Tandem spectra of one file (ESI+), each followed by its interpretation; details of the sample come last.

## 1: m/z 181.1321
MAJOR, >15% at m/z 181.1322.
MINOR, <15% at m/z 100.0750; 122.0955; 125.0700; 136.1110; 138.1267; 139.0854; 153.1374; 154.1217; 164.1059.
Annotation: Composition C10H17N2O+; not identified further. It comes off at 2.6 min.
Annotated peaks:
  181.1322: precursor
  164.1059: C10H14NO+ (NH3 lost)
  154.1217: C9H16NO+ (HCN lost)
  153.1374: C9H17N2+ (CO lost)
  139.0854: C7H11N2O+ (C3H6 lost)
  138.1267: C9H16N+ (HNCO lost)
  136.1110: C9H14N+ (CH3NO lost)
  125.0700: C6H9N2O+ (C4H8 lost)
  122.0955: C8H12N+ (C2H5NO lost)
  100.0750: C5H10NO+ (C5H7N lost)

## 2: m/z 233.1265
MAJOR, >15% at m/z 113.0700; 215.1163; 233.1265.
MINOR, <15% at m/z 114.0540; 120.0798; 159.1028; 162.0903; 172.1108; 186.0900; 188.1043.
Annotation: Ion C13H17N2O2+, likely [M+H]+ of C13H16N2O2; structure open. It comes off at 2.6 min.
Annotated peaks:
  233.1265: precursor
  215.1163: C13H15N2O+ (H2O lost)
  172.1108: C12H14N+ (CH3NO2 lost)
  120.0798: C8H10N+ (C5H7NO2 lost)
  113.0700: C5H9N2O+ (C8H8O lost)

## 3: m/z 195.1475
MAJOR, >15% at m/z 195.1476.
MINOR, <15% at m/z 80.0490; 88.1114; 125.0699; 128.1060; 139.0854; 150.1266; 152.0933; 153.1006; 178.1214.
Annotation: Composition C11H19N2O+; not identified further. It comes off at 2.9 min.
Annotated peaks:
  195.1476: precursor
  178.1214: C11H16NO+ (NH3 lost)
  153.1006: C8H13N2O+ (C3H6 lost)
  152.0933: C8H12N2O+•
  150.1266: C10H16N+ (CH3NO lost)
  139.0854: C7H11N2O+ (C4H8 lost)
  128.1060: C7H14NO+ (C4H5N lost)
  125.0699: C6H9N2O+ (C5H10 lost)
  88.1114: C5H14N+ (C6H5NO lost)
  80.0490: C5H6N+ (C6H13NO lost)

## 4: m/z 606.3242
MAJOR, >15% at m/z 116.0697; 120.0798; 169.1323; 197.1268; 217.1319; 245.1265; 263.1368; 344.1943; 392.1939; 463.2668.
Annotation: Ion C33H44N5O6+, likely [M+H]+ of C33H43N5O6; structure open. Likely class: Polypeptides. It comes off at 2.9 min.
Chance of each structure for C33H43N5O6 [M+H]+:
  CC(C)C(N)C(=O)N1CCCC1C(=O)NC(Cc1ccccc1)C(=O)NC(Cc1ccccc1)C(=O)N1CCCC1C(=O)O (in silico): 0.22
  other: 0.78
Annotated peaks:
  463.2668: C27H35N4O3+ (C6H9NO3 lost)
  392.1939: C23H26N3O3+
  344.1943: C19H26N3O3+
  263.1368: C14H19N2O3+
  245.1265: C14H17N2O2+
  217.1319: C13H17N2O+
  197.1268: C10H17N2O2+
  169.1323: C9H17N2O+
  120.0798: C8H10N+
  116.0697: C5H10NO2+

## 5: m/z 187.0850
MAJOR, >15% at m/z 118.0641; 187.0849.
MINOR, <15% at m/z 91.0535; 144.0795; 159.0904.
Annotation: Ion C11H11N2O+, likely [M+H]+ of C11H10N2O; structure open. It comes off at 2.7 min.
Chance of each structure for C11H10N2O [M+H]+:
  4-benzylidene-2-methyl-1H-imidazol-5-one, CC1=NC(=Cc2ccccc2)C(=O)N1: 0.24
  other: 0.76
Annotated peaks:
  187.0849: precursor
  159.0904: C10H11N2+ (CO lost)
  144.0795: C10H10N+ (HNCO lost)
  118.0641: C8H8N+ (C3H3NO lost)
  91.0535: C7H7+ (C4H4N2O lost)

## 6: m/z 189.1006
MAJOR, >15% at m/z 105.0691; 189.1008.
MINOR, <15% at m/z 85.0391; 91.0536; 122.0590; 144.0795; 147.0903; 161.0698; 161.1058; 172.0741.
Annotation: Ion C11H13N2O+, likely [M+H]+ of C11H12N2O; structure open. It comes off at 2.6 min.
Annotated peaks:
  189.1008: precursor
  161.0698: C9H9N2O+ (C2H4 lost)
  105.0691: C8H9+ (C3H4N2O lost)
  85.0391: C3H5N2O+ (C8H8 lost)

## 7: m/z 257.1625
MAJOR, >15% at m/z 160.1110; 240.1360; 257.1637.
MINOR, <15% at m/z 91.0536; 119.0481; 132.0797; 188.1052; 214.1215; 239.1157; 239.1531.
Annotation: Ion C16H21N2O+, likely [M+H]+ of C16H20N2O; structure open. It comes off at 2.6 min.
Chance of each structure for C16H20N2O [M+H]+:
  Huperzine B, CC1=CC2Cc3nc(O)ccc3C3(C1)NCCCC23: 0.44
  other: 0.56
Annotated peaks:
  257.1637: precursor
  240.1360: C16H18NO+ (NH3 lost)
  239.1531: C16H19N2+ (H2O lost)
  214.1215: C14H16NO+ (C2H5N lost)
  188.1052: C12H14NO+ (C4H7N lost)
  160.1110: C11H14N+ (C5H7NO lost)
  132.0797: C9H10N+ (C7H11NO lost)
  119.0481: C8H7O+ (C8H14N2 lost)
  91.0536: C7H7+ (C9H14N2O lost)

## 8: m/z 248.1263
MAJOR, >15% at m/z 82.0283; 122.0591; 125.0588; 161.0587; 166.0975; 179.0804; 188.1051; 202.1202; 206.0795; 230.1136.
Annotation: Unknown. It comes off at 2.7 min.

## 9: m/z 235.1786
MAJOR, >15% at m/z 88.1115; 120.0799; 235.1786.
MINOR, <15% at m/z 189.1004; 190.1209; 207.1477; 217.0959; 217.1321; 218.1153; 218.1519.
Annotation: Ion C14H23N2O+, likely [M+H]+ of C14H22N2O; structure open. It comes off at 2.6 min.
Annotated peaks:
  235.1786: precursor
  207.1477: C12H19N2O+ (C2H4 lost)
  120.0799: C8H10N+ (C6H13NO lost)
  88.1115: C5H14N+ (C9H9NO lost)

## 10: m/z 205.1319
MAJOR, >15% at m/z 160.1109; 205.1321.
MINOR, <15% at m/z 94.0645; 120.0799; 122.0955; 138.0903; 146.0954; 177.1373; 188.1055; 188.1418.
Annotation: Composition C12H17N2O+; not identified further. It comes off at 2.8 min.
Annotated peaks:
  205.1321: precursor
  188.1055: C12H14NO+ (NH3 lost)
  177.1373: C11H17N2+ (CO lost)
  160.1109: C11H14N+ (CH3NO lost)
  146.0954: C10H12N+ (C2H5NO lost)
  138.0903: C8H12NO+ (C4H5N lost)
  122.0955: C8H12N+ (C4H5NO lost)
  120.0799: C8H10N+ (C4H7NO lost)
  94.0645: C6H8N+ (C6H9NO lost)

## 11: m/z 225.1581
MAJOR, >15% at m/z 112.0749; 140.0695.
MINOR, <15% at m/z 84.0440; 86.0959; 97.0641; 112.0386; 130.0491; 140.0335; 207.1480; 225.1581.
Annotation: Composition C12H21N2O2+; not identified further. It comes off at 2.6 min.
Annotated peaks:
  225.1581: precursor
  140.0695: C7H10NO2+ (C5H11N lost)
  112.0749: C6H10NO+ (C6H11NO lost)
  112.0386: C5H6NO2+ (C7H15N lost)
  86.0959: C5H12N+ (C7H9NO2 lost)

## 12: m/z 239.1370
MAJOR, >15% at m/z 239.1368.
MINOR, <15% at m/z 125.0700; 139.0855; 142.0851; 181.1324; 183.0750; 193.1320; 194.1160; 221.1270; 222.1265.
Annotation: Composition C12H19N2O3+; not identified further. It comes off at 2.7 min.
Annotated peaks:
  239.1368: precursor
  221.1270: C12H17N2O2+ (H2O lost)
  194.1160: C11H16NO2+ (CH3NO lost)
  193.1320: C11H17N2O+ (CH2O2 lost)
  183.0750: C8H11N2O3+ (C4H8 lost)
  181.1324: C10H17N2O+ (C2H2O2 lost)
  142.0851: C7H12NO2+ (C5H7NO lost)
  139.0855: C7H11N2O+ (C5H8O2 lost)
  125.0700: C6H9N2O+ (C6H10O2 lost)

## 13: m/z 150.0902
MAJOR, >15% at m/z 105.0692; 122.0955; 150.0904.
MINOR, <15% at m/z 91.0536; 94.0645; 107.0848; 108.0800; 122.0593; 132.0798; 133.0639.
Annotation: Composition C9H12NO+; not identified further. It comes off at 2.8 min.
Annotated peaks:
  150.0904: precursor
  133.0639: C9H9O+ (NH3 lost)
  132.0798: C9H10N+ (H2O lost)
  122.0955: C8H12N+ (CO lost)
  122.0593: C7H8NO+ (C2H4 lost)
  108.0800: C7H10N+ (C2H2O lost)
  107.0848: C8H11+ (HNCO lost)
  105.0692: C8H9+ (CH3NO lost)
  94.0645: C6H8N+ (C3H4O lost)
  91.0536: C7H7+ (C2H5NO lost)

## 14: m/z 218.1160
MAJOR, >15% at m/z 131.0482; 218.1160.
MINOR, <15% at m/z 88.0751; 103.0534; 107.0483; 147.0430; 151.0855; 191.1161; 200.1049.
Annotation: Composition C13H16NO2+; not identified further. It comes off at 2.6 min.
Annotated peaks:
  218.1160: precursor
  200.1049: C13H14NO+ (H2O lost)
  131.0482: C9H7O+ (C4H9NO lost)
  103.0534: C8H7+ (C5H9NO2 lost)
  88.0751: C4H10NO+ (C9H6O lost)

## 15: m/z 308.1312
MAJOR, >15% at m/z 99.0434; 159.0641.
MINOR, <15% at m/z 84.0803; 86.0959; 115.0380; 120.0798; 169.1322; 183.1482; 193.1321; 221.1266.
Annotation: Ion C12H22NO8+, likely [M+NH4]+ of C12H18O8; structure open. It comes off at 2.8 min.
Chance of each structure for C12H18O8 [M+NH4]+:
  2,3-diacetyloxypropyl 2-acetyloxypropanoate, CC(=O)OCC(COC(=O)C(C)OC(C)=O)OC(C)=O: 0.11
  2-(3-acetyloxypropanoyloxy)ethyl 3-acetyloxypropanoate, CC(=O)OCCC(=O)OCCOC(=O)CCOC(C)=O: 0.08
  CC(=O)OCC(COC(C)=O)OC(=O)C(C)OC(C)=O (in silico): 0.03
  5-(1,3-diacetyloxypropan-2-yloxy)-5-oxopentanoic acid, CC(=O)OCC(COC(C)=O)OC(=O)CCCC(=O)O: 0.03
  other: 0.75
Annotated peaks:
  159.0641: C7H11O4+ (C5H11NO4 lost)
  99.0434: C5H7O2+

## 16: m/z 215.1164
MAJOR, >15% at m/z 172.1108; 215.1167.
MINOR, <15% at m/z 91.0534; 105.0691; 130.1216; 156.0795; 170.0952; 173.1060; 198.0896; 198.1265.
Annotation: Composition C13H15N2O+; not identified further. It comes off at 2.8 min.
Annotated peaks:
  215.1167: precursor
  198.0896: C13H12NO+ (NH3 lost)
  173.1060: C11H13N2+ (C2H2O lost)
  172.1108: C12H14N+ (HNCO lost)
  170.0952: C12H12N+ (CH3NO lost)
  156.0795: C11H10N+ (C2H5NO lost)
  105.0691: C8H9+ (C5H6N2O lost)
  91.0534: C7H7+ (C6H8N2O lost)

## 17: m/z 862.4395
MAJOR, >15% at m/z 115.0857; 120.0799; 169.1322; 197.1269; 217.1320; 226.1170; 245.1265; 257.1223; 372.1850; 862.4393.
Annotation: Ion C43H60N9O10+, likely [M+H]+ of C43H59N9O10; structure open. It comes off at 2.5 min.
Chance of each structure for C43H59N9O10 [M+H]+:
  CC(C)C(N)C(=O)N1CCCC1C(=O)NC(Cc1ccccc1)C(=O)NC(Cc1ccccc1)C(=O)N1CCCC1C(=O)NC(CCC(N)=O)C(=O)NC(CCC(N)=O)C(=O)O (in silico): 0.21
  other: 0.79
Annotated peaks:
  862.4393: precursor
  257.1223: C10H17N4O4+
  245.1265: C14H17N2O2+
  226.1170: C10H16N3O3+
  217.1320: C13H17N2O+
  197.1269: C10H17N2O2+
  169.1322: C9H17N2O+
  120.0799: C8H10N+
  115.0857: C5H11N2O+

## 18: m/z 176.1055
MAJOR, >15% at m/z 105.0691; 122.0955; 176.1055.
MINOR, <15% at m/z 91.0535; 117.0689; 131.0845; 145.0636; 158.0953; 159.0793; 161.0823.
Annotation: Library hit: C3 1 N-Acyl 2-phenylethylamine; C11H13NO; [M+H]+; C=CC(=O)NCCc1ccccc1. It comes off at 2.8 min.
Annotated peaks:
  176.1055: precursor
  159.0793: C11H11O+ (NH3 lost)
  158.0953: C11H12N+ (H2O lost)
  145.0636: C10H9O+ (CH5N lost)
  131.0845: C10H11+ (CH3NO lost)
  122.0955: C8H12N+ (piece *NCCc1ccccc1)
  117.0689: C9H9+ (C2H5NO lost)
  105.0691: C8H9+ (piece *CCc1ccccc1)
  91.0535: C7H7+ benzyl/tropylium

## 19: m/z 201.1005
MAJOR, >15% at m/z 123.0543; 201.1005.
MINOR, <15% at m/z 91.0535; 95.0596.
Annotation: Ion C12H13N2O+, likely [M+H]+ of C12H12N2O; structure open. It comes off at 2.6 min.
Chance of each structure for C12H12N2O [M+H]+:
  3-benzyl-5-methyl-1H-pyrazin-2-one, Cc1c[nH]c(=O)c(Cc2ccccc2)n1: 0.19
  Cc1cnc(Cc2ccccc2)c(=O)[nH]1 (in silico): 0.04
  other: 0.77
Annotated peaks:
  201.1005: precursor
  123.0543: C6H7N2O+ (C6H6 lost)
  95.0596: C5H7N2+ (C7H6O lost)

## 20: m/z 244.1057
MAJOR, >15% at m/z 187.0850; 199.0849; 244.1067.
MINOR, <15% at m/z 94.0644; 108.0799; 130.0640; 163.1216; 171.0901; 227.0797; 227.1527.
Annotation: Ion C13H14N3O2+, likely [M+H]+ of C13H13N3O2; structure open. It comes off at 2.6 min.
Annotated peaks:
  244.1067: precursor
  227.0797: C13H11N2O2+ (NH3 lost)
  199.0849: C12H11N2O+ (CH3NO lost)
  187.0850: C11H11N2O+ (C2H3NO lost)
  171.0901: C11H11N2+ (C2H3NO2 lost)
  130.0640: C9H8N+ (C4H6N2O2 lost)
  108.0799: C7H10N+ (C6H4N2O2 lost)
  94.0644: C6H8N+ (C7H6N2O2 lost)

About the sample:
Organism or sample type: Homo sapiens
Instrument: Q Exactive
Study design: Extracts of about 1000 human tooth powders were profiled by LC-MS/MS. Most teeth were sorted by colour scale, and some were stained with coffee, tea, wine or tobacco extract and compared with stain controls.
Extract: methanol-water (1:1)
Clinical group: no disease reported
Method: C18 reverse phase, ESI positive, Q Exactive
Material: tooth powder
Study: phase2 1000 teeth
